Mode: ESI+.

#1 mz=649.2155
78.1048:2, 85.0289:3, 93.9390:3, 127.0393:3, 271.0602:28 [C15H11O5+], 283.0612:7 [C16H11O5+], 295.0604:18 [C17H11O5+], 309.0096:3, 311.0542:4, 313.0706:55 [C17H13O6+],
325.0695:4, 337.0709:19 [C19H13O6+], 355.0796:3, 367.0822:8 [C20H15O7+], 379.0808:5 [C21H15O7+], 397.0925:20 [C21H17O8+], 415.1020:33 [C21H19O9+], 433.1130:100 [C21H21O10+], 448.0627:3, 457.1154:5,
475.1241:8 [C23H23O11+], 529.1719:5 [C27H29O11+], 577.1485:3, 649.2161:8 [precursor]
Result: Likely formula C31H36O15 ([M+H]+, ion C31H37O15+). Class: Flavonoids. RT = 333 s

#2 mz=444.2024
58.0658:1, 70.0658:12 [C4H8N+], 94.0650:1, 95.0733:1, 96.0812:13 [C6H10N+], 112.0761:1, 175.0390:8 [C10H7O3+], 176.0835:5, 177.0547:26 [C10H9O3+], 181.0856:2 [C10H13O3+],
189.0534:1, 191.0704:3 [C11H11O3+], 193.0492:2, 195.1016:1, 203.0703:17 [C12H11O3+], 207.1017:46 [C12H15O3+], 232.0958:2, 234.1126:6 [C13H16NO3+], 246.1126:12 [C14H16NO3+], 248.1282:2,
249.1308:2, 250.1075:53 [C13H16NO4+], 250.1319:2, 369.1347:6 [C21H21O6+ loss of C3H9NO], 371.1490:49 [C21H23O6+ loss of C3H7NO], 426.1895:4, 427.1990:7 [C24H29NO6+•], 444.2012:100 [precursor]
Result: Likely formula C24H29NO7 ([M+H]+, ion C24H30NO7+). RT = 319 s

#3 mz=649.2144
71.0081:3, 71.9984:2, 167.9829:3, 271.0605:26 [C15H11O5+], 283.0605:8 [C16H11O5+], 295.0594:17, 313.0709:58 [C17H13O6+], 337.0706:24 [C19H13O6+], 360.2505:3, 367.0822:8 [C20H15O7+],
379.0818:7 [C21H15O7+], 397.0898:18, 415.1035:28 [C21H19O9+], 433.1131:100 [C21H21O10+], 457.1150:4 [C23H21O10+], 475.1233:5 [C23H23O11+], 520.1293:3, 529.1740:5, 649.2080:7 [precursor]
Result: Likely formula C31H36O15 ([M+H]+, ion C31H37O15+). Class: Flavonoids. RT = 334 s

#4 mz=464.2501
57.0342:6 [C3H5O+], 69.0342:4 [C4H5O+], 73.0291:21 [C3H5O2+], 79.0550:7 [C6H7+], 81.0707:2 [C6H9+], 85.0291:10 [C4H5O2+], 91.0544:2 [C7H7+], 93.0704:76 [C7H9+], 97.0289:18 [C5H5O2+], 107.0859:99 [C8H11+],
115.0393:18 [C5H7O3+], 127.0391:8 [C6H7O3+], 133.0496:4 [C5H9O4+], 135.1169:100 [C10H15+], 145.0495:7 [C6H9O4+], 150.0761:4 [C5H12NO4+], 241.0701:3, 270.0735:5
Result: C21H34O10, [M+NH4]+: OC1C(OCC2OC(OCC3=CCC4CC3C4(C)C)C(O)C(O)C2O)OCC1(O)CO or an isomer (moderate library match). Alternative with the same formula: [(1S,5R)-6,6-Dimethylbicyclo[3.1.1]hept-2-en-2-yl]methyl 6-O-alpha-L-arabinopyranosyl-beta-D-glucopyranoside (CC1(C)C2CC=C(COC3OC(COC4OCC(O)C(O)C4O)C(O)C(O)C3O)C1C2). Class: Lipids and lipid-like molecules / Prenol lipids. RT = 322 s

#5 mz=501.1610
57.0343:5 [C3H5O+], 69.0341:2, 73.0290:16 [C3H5O2+], 115.0391:3, 127.0390:2, 175.0390:7 [C10H7O3+], 207.0652:100 [C11H11O4+], 225.0757:3, 351.1060:2, 369.1179:16 [C17H21O9+]
Result: Ion formula probably C22H29O13+. RT = 320 s

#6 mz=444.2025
70.0658:10 [C4H8N+], 95.0733:2, 96.0812:13 [C6H10N+], 112.0757:2, 175.0388:12 [C10H7O3+], 176.0837:6, 177.0547:31 [C10H9O3+], 181.0869:2, 191.0703:4 [C11H11O3+], 193.0496:1,
195.1010:2, 203.0701:21 [C12H11O3+], 207.1017:49 [C12H15O3+], 232.0961:2, 234.1126:6 [C13H16NO3+], 246.1117:9, 250.1074:74 [C13H16NO4+], 369.1317:5, 371.1489:52 [C21H23O6+ loss of C3H7NO], 426.1902:2,
427.1992:7, 444.2014:100 [precursor]
Result: Likely formula C24H29NO7 ([M+H]+, ion C24H30NO7+). RT = 318 s

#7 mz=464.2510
55.0551:3, 57.0343:4, 61.0291:4, 69.0342:6 [C4H5O+], 73.0291:27 [C3H5O2+], 79.0549:7 [C6H7+], 83.0499:2, 85.0290:21 [C4H5O2+], 91.0547:4 [C7H7+], 93.0704:75 [C7H9+],
97.0288:15 [C5H5O2+], 105.0703:2, 107.0859:100 [C8H11+], 109.0288:2, 115.0392:19 [C5H7O3+], 121.1012:3, 127.0392:11 [C6H7O3+], 133.0497:17 [C5H9O4+], 135.1169:98 [C10H15+], 145.0495:17 [C6H9O4+],
150.0763:5 [C5H12NO4+], 163.0602:3, 193.0860:34 [C11H13O3+], 209.0807:7 [C11H13O4+], 223.0605:3, 241.0702:4, 259.0817:4, 270.0892:44
Result: CC1(C)C2CC=C(COC3OC(COC4OCC(O)(CO)C4O)C(O)C(O)C3O)C1C2 or a close isomer (C21H34O10, [M+NH4]+). Class: Prenol lipids. RT = 319 s.
Ranked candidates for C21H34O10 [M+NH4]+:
  CC1(C)C2CC=C(COC3OC(COC4OC(CO)C(O)C4O)C(O)C(O)C3O)C1C2 (0.09)
  CC1(C)C2CC=C(COC3OC(COC4OCC(O)(CO)C4O)C(O)C(O)C3O)C1C2 (0.09)
  CC1(C)C2C=C(COC3OC(COC4OCC(O)(CO)C4O)C(O)C(O)C3O)CC1C2 (0.08)
  CC1(C)C2CC=C(COC3OC(COC4OCC(O)C(O)C4O)C(O)C(O)C3O)C1C2 (0.05)
  something else (0.69)

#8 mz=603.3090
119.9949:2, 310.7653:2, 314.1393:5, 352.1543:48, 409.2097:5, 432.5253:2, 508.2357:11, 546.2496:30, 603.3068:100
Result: Unknown. RT = 330 s

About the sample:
Organism or sample type: Areca catechu
MS platform: Orbitrap Fusion
Material: leaf
Setting: botanical garden, adult live plants
Data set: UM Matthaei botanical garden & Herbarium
Tags: Plant peptides
